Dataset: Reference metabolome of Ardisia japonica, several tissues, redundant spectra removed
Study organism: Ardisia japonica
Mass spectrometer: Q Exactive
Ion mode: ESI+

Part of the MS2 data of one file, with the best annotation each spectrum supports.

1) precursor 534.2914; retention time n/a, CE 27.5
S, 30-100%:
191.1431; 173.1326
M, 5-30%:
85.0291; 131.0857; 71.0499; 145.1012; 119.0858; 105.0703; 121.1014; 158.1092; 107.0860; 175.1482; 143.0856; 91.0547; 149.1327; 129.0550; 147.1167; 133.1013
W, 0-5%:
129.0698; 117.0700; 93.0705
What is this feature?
Ion C25H44NO11+, likely [M+NH4]+ of C25H40O11; structure open.
Peak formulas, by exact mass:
- 71.0499 C4H7O+
- 85.0291 C4H5O2+
- 91.0547 C7H7+
- 93.0705 C7H9+
- 105.0703 C8H9+
- 107.0860 C8H11+
- 117.0700 C9H9+
- 119.0858 C9H11+
- 121.1014 C9H13+
- 129.0550 C6H9O3+
- 129.0698 C10H9+
- 131.0857 C10H11+
- 133.1013 C10H13+
- 143.0856 C11H11+
- 145.1012 C11H13+
- 147.1167 C11H15+
- 149.1327 C11H17+
- 158.1092 C12H14+•
- 173.1326 C13H17+
- 175.1482 C13H19+
- 191.1431 C13H19O+

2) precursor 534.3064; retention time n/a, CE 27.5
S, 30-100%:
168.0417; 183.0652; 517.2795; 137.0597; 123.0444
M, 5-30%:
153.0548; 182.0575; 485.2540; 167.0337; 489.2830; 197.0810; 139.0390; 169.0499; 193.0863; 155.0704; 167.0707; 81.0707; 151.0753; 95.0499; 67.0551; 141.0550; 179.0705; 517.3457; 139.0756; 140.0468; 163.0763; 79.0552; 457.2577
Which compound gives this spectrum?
Best ion formula, uncertain: C29H44NO8+.
Peak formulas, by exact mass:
- 67.0551 C5H7+
- 79.0552 C6H7+
- 81.0707 C6H9+
- 95.0499 C6H7O+
- 123.0444 C7H7O2+
- 137.0597 C8H9O2+
- 139.0390 C7H7O3+
- 139.0756 C8H11O2+
- 141.0550 C7H9O3+
- 151.0753 C9H11O2+
- 153.0548 C8H9O3+
- 155.0704 C8H11O3+
- 163.0763 C10H11O2+
- 167.0337 C8H7O4+
- 167.0707 C9H11O3+
- 168.0417 C8H8O4+•
- 169.0499 C8H9O4+
- 179.0705 C10H11O3+
- 182.0575 C9H10O4+•
- 183.0652 C9H11O4+
- 193.0863 C11H13O3+
- 197.0810 C10H13O4+
- 457.2577 C27H37O6+ (C2H7NO2 lost)
- 485.2540 C28H37O7+ (CH7NO lost)
- 517.2795 C29H41O8+ (NH3 lost)

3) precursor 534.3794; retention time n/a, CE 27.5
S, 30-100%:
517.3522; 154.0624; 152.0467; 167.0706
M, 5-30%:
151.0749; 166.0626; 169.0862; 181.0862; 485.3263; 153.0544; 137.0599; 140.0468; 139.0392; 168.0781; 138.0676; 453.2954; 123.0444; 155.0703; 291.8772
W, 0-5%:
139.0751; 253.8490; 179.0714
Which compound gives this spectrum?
Best ion formula, uncertain: C31H52NO6+.
Peak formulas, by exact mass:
- 123.0444 C7H7O2+
- 137.0599 C8H9O2+
- 139.0392 C7H7O3+
- 139.0751 C8H11O2+
- 140.0468 C7H8O3+•
- 151.0749 C9H11O2+
- 152.0467 C8H8O3+•
- 153.0544 C8H9O3+
- 154.0624 C8H10O3+•
- 155.0703 C8H11O3+
- 166.0626 C9H10O3+•
- 167.0706 C9H11O3+
- 169.0862 C9H13O3+
- 181.0862 C10H13O3+
- 485.3263 C30H45O5+ (CH7NO lost)
- 517.3522 C31H49O6+ (NH3 lost)

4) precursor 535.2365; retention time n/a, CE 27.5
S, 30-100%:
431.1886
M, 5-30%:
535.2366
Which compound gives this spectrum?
Ion C22H40NaO13+, likely [M+Na]+ of C22H40O13; structure open.
Peak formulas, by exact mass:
- 431.1886 C18H32NaO10+
- 535.2366 C22H40NaO13+ (precursor)

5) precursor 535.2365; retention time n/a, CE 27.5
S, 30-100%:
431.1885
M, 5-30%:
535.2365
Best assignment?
Ion C22H40NaO13+, likely [M+Na]+ of C22H40O13; structure open.
Peak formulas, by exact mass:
- 431.1885 C18H32NaO10+
- 535.2365 C22H40NaO13+ (precursor)

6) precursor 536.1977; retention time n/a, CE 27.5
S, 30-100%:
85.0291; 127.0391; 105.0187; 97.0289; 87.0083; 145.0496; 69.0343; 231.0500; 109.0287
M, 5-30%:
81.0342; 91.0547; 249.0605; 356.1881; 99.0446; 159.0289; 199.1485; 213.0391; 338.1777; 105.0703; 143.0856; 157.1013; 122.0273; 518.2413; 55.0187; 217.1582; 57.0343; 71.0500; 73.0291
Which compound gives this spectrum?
Ion C22H34NO14+, likely [M+NH4]+ of C22H30O14; structure open. Likely class: Organooxygen compounds.
Peak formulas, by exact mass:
- 55.0187 C3H3O+
- 57.0343 C3H5O+
- 69.0343 C4H5O+
- 71.0500 C4H7O+
- 73.0291 C3H5O2+
- 81.0342 C5H5O+
- 85.0291 C4H5O2+
- 87.0083 C3H3O3+
- 91.0547 C7H7+
- 97.0289 C5H5O2+
- 99.0446 C5H7O2+
- 105.0187 C3H5O4+
- 105.0703 C8H9+
- 109.0287 C6H5O2+
- 127.0391 C6H7O3+
- 143.0856 C11H11+
- 145.0496 C6H9O4+
- 157.1013 C12H13+
- 159.0289 C6H7O5+
- 199.1485 C15H19+
- 213.0391 C9H9O6+
- 217.1582 C15H21O+
- 231.0500 C9H11O7+
- 249.0605 C9H13O8+

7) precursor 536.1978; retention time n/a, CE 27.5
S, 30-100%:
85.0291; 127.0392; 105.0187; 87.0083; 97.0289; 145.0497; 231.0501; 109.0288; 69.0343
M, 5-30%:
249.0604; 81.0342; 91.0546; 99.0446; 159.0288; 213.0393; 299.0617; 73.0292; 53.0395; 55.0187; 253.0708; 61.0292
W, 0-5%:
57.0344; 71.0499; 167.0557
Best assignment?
Ion C22H34NO14+, likely [M+NH4]+ of C22H30O14; structure open. Likely class: Organooxygen compounds.
Peak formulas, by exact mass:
- 53.0395 C4H5+
- 55.0187 C3H3O+
- 57.0344 C3H5O+
- 61.0292 C2H5O2+
- 69.0343 C4H5O+
- 71.0499 C4H7O+
- 73.0292 C3H5O2+
- 81.0342 C5H5O+
- 85.0291 C4H5O2+
- 87.0083 C3H3O3+
- 91.0546 C7H7+
- 97.0289 C5H5O2+
- 99.0446 C5H7O2+
- 105.0187 C3H5O4+
- 109.0288 C6H5O2+
- 127.0392 C6H7O3+
- 145.0497 C6H9O4+
- 159.0288 C6H7O5+
- 167.0557 C5H11O6+
- 213.0393 C9H9O6+
- 231.0501 C9H11O7+
- 249.0604 C9H13O8+
- 253.0708 C12H13O6+
- 299.0617 C9H15O11+

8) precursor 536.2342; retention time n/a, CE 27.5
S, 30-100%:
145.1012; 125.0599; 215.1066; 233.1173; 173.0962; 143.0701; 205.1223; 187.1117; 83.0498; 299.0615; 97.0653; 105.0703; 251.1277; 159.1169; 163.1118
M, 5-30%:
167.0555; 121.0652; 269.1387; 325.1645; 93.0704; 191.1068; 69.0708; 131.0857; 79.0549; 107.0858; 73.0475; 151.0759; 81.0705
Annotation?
Ion C23H38NO13+, likely [M+NH4]+ of C23H34O13; structure open.
Peak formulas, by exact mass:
- 69.0708 C5H9+
- 79.0549 C6H7+
- 81.0705 C6H9+
- 83.0498 C5H7O+
- 93.0704 C7H9+
- 97.0653 C6H9O+
- 105.0703 C8H9+
- 107.0858 C8H11+
- 121.0652 C8H9O+
- 125.0599 C7H9O2+
- 131.0857 C10H11+
- 143.0701 C7H11O3+
- 145.1012 C11H13+
- 151.0759 C9H11O2+
- 159.1169 C12H15+
- 163.1118 C11H15O+
- 167.0555 C5H11O6+
- 173.0962 C12H13O+
- 187.1117 C13H15O+
- 191.1068 C12H15O2+
- 205.1223 C13H17O2+
- 215.1066 C14H15O2+
- 233.1173 C14H17O3+
- 251.1277 C14H19O4+
- 269.1387 C14H21O5+
- 299.0615 C9H15O11+
- 325.1645 C17H25O6+

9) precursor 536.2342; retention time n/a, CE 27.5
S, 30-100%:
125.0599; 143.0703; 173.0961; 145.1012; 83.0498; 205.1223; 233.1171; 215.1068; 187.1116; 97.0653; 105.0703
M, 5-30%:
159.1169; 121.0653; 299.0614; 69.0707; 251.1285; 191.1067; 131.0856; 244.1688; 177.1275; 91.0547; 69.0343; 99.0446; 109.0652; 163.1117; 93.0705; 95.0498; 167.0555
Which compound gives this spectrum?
Ion C23H38NO13+, likely [M+NH4]+ of C23H34O13; structure open.
Peak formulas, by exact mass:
- 69.0343 C4H5O+
- 69.0707 C5H9+
- 83.0498 C5H7O+
- 91.0547 C7H7+
- 93.0705 C7H9+
- 95.0498 C6H7O+
- 97.0653 C6H9O+
- 99.0446 C5H7O2+
- 105.0703 C8H9+
- 109.0652 C7H9O+
- 121.0653 C8H9O+
- 125.0599 C7H9O2+
- 131.0856 C10H11+
- 143.0703 C7H11O3+
- 145.1012 C11H13+
- 159.1169 C12H15+
- 163.1117 C11H15O+
- 167.0555 C5H11O6+
- 173.0961 C12H13O+
- 177.1275 C12H17O+
- 187.1116 C13H15O+
- 191.1067 C12H15O2+
- 205.1223 C13H17O2+
- 215.1068 C14H15O2+
- 233.1171 C14H17O3+
- 244.1688 C16H22NO+
- 251.1285 C14H19O4+
- 299.0614 C9H15O11+

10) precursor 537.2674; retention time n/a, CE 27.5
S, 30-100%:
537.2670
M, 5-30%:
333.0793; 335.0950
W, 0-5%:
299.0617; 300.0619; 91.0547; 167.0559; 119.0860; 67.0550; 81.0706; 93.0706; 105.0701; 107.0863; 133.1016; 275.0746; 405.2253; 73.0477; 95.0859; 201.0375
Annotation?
Ion C26H42NaO10+, likely [M+Na]+ of C26H42O10; structure open. Likely class: Prenol lipids.
Peak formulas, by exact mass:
- 67.0550 C5H7+
- 81.0706 C6H9+
- 91.0547 C7H7+
- 93.0706 C7H9+
- 95.0859 C7H11+
- 105.0701 C8H9+
- 107.0863 C8H11+
- 119.0860 C9H11+
- 133.1016 C10H13+
- 167.0559 C5H11O6+
- 201.0375 C6H10NaO6+
- 275.0746 C9H16NaO8+
- 333.0793 C11H18NaO10+
- 335.0950 C11H20NaO10+
- 405.2253 C21H34NaO6+
- 537.2670 C26H42NaO10+ (precursor)

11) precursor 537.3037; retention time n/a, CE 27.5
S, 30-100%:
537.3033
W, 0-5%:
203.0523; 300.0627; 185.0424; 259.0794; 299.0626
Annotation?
The ion is C27H46NaO9+.
Peak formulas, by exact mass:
- 185.0424 C6H10NaO5+
- 203.0523 C6H12NaO6+
- 259.0794 C9H16NaO7+
- 537.3033 C27H46NaO9+ (precursor)

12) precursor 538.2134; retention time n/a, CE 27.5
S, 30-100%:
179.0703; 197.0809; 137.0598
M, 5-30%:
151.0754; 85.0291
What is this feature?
Ion C22H36NO14+, likely [M+NH4]+ of C22H32O14; structure open.
Peak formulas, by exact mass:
- 85.0291 C4H5O2+
- 137.0598 C8H9O2+
- 151.0754 C9H11O2+
- 179.0703 C10H11O3+
- 197.0809 C10H13O4+

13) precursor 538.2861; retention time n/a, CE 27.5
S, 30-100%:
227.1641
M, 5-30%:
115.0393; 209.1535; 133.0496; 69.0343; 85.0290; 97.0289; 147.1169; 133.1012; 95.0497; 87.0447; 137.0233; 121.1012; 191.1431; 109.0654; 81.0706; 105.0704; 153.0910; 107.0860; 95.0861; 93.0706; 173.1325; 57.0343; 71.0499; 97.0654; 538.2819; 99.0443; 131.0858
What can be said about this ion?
Ion C24H44NO12+, likely [M+NH4]+ of C24H40O12; structure open.
Peak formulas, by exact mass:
- 57.0343 C3H5O+
- 69.0343 C4H5O+
- 71.0499 C4H7O+
- 81.0706 C6H9+
- 85.0290 C4H5O2+
- 87.0447 C4H7O2+
- 93.0706 C7H9+
- 95.0497 C6H7O+
- 95.0861 C7H11+
- 97.0289 C5H5O2+
- 97.0654 C6H9O+
- 99.0443 C5H7O2+
- 105.0704 C8H9+
- 107.0860 C8H11+
- 109.0654 C7H9O+
- 115.0393 C5H7O3+
- 121.1012 C9H13+
- 131.0858 C10H11+
- 133.0496 C5H9O4+
- 133.1012 C10H13+
- 137.0233 C7H5O3+
- 147.1169 C11H15+
- 153.0910 C9H13O2+
- 173.1325 C13H17+
- 191.1431 C13H19O+
- 209.1535 C13H21O2+
- 227.1641 C13H23O3+
- 538.2819 C24H44NO12+ (precursor)

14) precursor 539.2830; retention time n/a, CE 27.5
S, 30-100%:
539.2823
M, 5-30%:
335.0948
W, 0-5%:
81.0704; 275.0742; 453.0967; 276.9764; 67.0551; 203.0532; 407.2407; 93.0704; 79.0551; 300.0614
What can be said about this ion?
Ion C26H44NaO10+, likely [M+Na]+ of C26H44O10; structure open.
Candidates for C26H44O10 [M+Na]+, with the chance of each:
- 24% CC1CCC(C(C)(C)OC2OC(COC3OCC(O)C(O)C3O)C(O)C(O)C2O)CC2=C1CCC2C
- 12% CC(C)=CCCC(C)=CCCC(C)=CCOC1OC(COC2OCC(O)C(O)C2O)C(O)C(O)C1O (in silico)
- 3% CC1=CCCC2(C)CCC(C(C)(C)OC3OC(COC4OCC(O)C(O)C4O)C(O)C(O)C3O)CC12 (in silico)
- 61% other
Peak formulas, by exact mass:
- 67.0551 C5H7+
- 79.0551 C6H7+
- 81.0704 C6H9+
- 93.0704 C7H9+
- 203.0532 C6H12NaO6+
- 275.0742 C9H16NaO8+
- 335.0948 C11H20NaO10+
- 407.2407 C21H36NaO6+
- 539.2823 C26H44NaO10+ (precursor)

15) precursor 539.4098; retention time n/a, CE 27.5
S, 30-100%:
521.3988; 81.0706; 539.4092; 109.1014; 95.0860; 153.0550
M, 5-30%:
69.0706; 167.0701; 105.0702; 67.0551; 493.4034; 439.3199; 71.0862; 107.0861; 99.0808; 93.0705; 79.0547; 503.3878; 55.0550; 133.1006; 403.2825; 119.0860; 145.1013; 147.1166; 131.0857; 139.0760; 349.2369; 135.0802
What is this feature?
The ion is C35H55O4+.
Peak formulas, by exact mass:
- 55.0550 C4H7+
- 67.0551 C5H7+
- 69.0706 C5H9+
- 71.0862 C5H11+
- 79.0547 C6H7+
- 81.0706 C6H9+
- 93.0705 C7H9+
- 95.0860 C7H11+
- 99.0808 C6H11O+
- 105.0702 C8H9+
- 107.0861 C8H11+
- 109.1014 C8H13+
- 119.0860 C9H11+
- 131.0857 C10H11+
- 133.1006 C10H13+
- 135.0802 C9H11O+
- 139.0760 C8H11O2+
- 145.1013 C11H13+
- 147.1166 C11H15+
- 153.0550 C8H9O3+
- 167.0701 C9H11O3+
- 349.2369 C21H33O4+
- 439.3199 C29H43O3+
- 493.4034 C34H53O2+ (CH2O2 lost)
- 503.3878 C35H51O2+ (2 H2O lost)
- 521.3988 C35H53O3+ (H2O lost)
- 539.4092 C35H55O4+ (precursor)

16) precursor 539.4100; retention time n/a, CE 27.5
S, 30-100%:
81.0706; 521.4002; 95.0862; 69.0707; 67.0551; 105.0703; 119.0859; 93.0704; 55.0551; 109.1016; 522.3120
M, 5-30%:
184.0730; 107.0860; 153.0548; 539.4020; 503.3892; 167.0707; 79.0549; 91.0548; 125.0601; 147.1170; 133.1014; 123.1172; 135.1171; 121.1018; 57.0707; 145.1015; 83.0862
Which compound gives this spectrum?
The ion is C35H55O4+.
Peak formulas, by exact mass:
- 55.0551 C4H7+
- 57.0707 C4H9+
- 67.0551 C5H7+
- 69.0707 C5H9+
- 79.0549 C6H7+
- 81.0706 C6H9+
- 83.0862 C6H11+
- 91.0548 C7H7+
- 93.0704 C7H9+
- 95.0862 C7H11+
- 105.0703 C8H9+
- 107.0860 C8H11+
- 109.1016 C8H13+
- 119.0859 C9H11+
- 121.1018 C9H13+
- 123.1172 C9H15+
- 125.0601 C7H9O2+
- 133.1014 C10H13+
- 135.1171 C10H15+
- 145.1015 C11H13+
- 147.1170 C11H15+
- 153.0548 C8H9O3+
- 167.0707 C9H11O3+
- 184.0730 C9H12O4+•
- 503.3892 C35H51O2+ (2 H2O lost)
- 521.4002 C35H53O3+ (H2O lost)

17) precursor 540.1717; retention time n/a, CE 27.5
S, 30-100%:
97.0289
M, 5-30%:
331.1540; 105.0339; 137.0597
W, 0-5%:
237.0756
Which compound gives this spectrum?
Ion C24H30NO13+, likely [M+NH4]+ of C24H26O13; structure open.
Candidates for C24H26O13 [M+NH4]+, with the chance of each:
- 23% O=C(OCC1(O)COC(OC2C(Oc3ccc(O)c(C(=O)O)c3)OCC(O)C2O)C1O)c1ccccc1 (in silico)
- 77% other
Peak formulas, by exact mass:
- 97.0289 C5H5O2+
- 105.0339 C7H5O+
- 137.0597 C8H9O2+
- 237.0756 C12H13O5+
- 331.1540 C19H23O5+

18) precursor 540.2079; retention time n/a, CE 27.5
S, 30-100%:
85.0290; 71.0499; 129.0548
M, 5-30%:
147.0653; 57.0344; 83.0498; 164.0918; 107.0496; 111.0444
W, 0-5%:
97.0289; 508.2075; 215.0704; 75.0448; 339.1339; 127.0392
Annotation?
Ion C25H34NO12+, likely [M+NH4]+ of C25H30O12; structure open.
Peak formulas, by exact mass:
- 57.0344 C3H5O+
- 71.0499 C4H7O+
- 75.0448 C3H7O2+
- 83.0498 C5H7O+
- 85.0290 C4H5O2+
- 97.0289 C5H5O2+
- 107.0496 C7H7O+
- 111.0444 C6H7O2+
- 127.0392 C6H7O3+
- 129.0548 C6H9O3+
- 147.0653 C6H11O4+
- 164.0918 C6H14NO4+
- 215.0704 C13H11O3+

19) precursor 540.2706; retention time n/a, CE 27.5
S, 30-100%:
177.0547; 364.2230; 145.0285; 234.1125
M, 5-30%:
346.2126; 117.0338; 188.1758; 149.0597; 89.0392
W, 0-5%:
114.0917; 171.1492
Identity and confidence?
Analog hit: Di-feruloyl-spermidine | COc1cc(C=CC(=O)NCCCCNCCCNC(=O)C=Cc2ccc(O)c(OC)c2)ccc1O | [M+H]+ | delta +42.0106 | +C2H2O. Formula C29H37N3O7, [M+H]+. The scaffold is a hypothesis.
Peak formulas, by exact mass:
- 145.0285 C9H5O2+
- 177.0547 C10H9O3+
- 188.1758 C9H22N3O+
- 234.1125 C13H16NO3+
- 364.2230 C19H30N3O4+

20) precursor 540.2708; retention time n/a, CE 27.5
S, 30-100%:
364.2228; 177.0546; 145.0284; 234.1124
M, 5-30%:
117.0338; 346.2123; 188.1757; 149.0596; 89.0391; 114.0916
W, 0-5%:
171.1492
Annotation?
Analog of Di-feruloyl-spermidine (COc1cc(C=CC(=O)NCCCCNCCCNC(=O)C=Cc2ccc(O)c(OC)c2)ccc1O); mass difference +42.0106, +C2H2O. Ion C29H38N3O7+, neutral C29H37N3O7. The link is tentative.
Peak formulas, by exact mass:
- 145.0284 C9H5O2+
- 177.0546 C10H9O3+
- 188.1757 C9H22N3O+
- 234.1124 C13H16NO3+
- 364.2228 C19H30N3O4+

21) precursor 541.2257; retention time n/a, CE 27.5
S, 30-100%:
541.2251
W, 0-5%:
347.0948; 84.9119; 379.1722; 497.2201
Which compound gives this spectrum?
The ion is C24H38NaO12+.
Peak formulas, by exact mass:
- 347.0948 C12H20NaO10+
- 379.1722 C18H28NaO7+
- 541.2251 C24H38NaO12+ (precursor)

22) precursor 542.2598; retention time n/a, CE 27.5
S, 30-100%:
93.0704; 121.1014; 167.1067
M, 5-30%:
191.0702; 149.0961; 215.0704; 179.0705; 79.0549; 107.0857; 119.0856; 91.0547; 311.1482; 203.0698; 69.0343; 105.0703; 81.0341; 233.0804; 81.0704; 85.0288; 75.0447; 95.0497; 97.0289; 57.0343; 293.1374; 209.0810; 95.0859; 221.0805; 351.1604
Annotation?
Ion C26H40NO11+, likely [M+NH4]+ of C26H36O11; structure open.
Peak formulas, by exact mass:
- 57.0343 C3H5O+
- 69.0343 C4H5O+
- 75.0447 C3H7O2+
- 79.0549 C6H7+
- 81.0341 C5H5O+
- 81.0704 C6H9+
- 85.0288 C4H5O2+
- 91.0547 C7H7+
- 93.0704 C7H9+
- 95.0497 C6H7O+
- 95.0859 C7H11+
- 97.0289 C5H5O2+
- 105.0703 C8H9+
- 107.0857 C8H11+
- 119.0856 C9H11+
- 121.1014 C9H13+
- 149.0961 C10H13O+
- 167.1067 C10H15O2+
- 179.0705 C10H11O3+
- 191.0702 C11H11O3+
- 203.0698 C12H11O3+
- 209.0810 C11H13O4+
- 215.0704 C13H11O3+
- 221.0805 C12H13O4+
- 233.0804 C13H13O4+
- 311.1482 C16H23O6+
